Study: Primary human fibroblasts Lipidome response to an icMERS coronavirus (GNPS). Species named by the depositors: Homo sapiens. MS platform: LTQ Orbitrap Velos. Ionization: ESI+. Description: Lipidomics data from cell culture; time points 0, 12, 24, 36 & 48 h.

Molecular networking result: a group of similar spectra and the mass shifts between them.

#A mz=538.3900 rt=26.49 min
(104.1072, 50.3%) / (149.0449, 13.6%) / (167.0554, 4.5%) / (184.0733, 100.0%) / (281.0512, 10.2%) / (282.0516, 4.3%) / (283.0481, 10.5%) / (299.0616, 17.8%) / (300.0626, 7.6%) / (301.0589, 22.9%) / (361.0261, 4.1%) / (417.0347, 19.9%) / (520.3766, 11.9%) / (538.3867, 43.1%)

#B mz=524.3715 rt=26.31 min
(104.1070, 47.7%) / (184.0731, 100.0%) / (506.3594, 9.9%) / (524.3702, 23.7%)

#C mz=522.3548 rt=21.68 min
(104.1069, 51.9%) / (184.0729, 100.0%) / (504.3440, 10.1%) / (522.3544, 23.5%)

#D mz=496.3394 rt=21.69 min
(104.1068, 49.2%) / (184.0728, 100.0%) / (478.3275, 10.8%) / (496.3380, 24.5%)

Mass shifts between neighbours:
C - D: 26.0154 (+C2H2)
B - C: 2.0167 (+H2)
A - D: 42.0507 (+C3H6)

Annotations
C: Main product ions: 504.3440 C26H51NO6P+, 184.0729 C5H15NO4P+, 104.1069 C5H14NO+. LPC 18:1, C26H52NO7P, [M+H]+; lysophosphatidylcholine by its class-specific fragments. Double-bond position and branching are not determined.
D: Fragments are those of a lysophosphatidylcholine. Mass fits LPC 16:0, C24H50NO7P, as [M+H]+.
B: Fragments: 506.3594 C26H53NO6P+, 184.0731 C5H15NO4P+, 104.1070 C5H14NO+. Lipid: LPC 18:0 (C26H54NO7P, [M+H]+).
A: Fragments are those of a lysophosphatidylcholine. Mass fits LPC 19:0, C27H56NO7P, as [M+H]+. Branching and the place of the chain on the backbone are not determined.
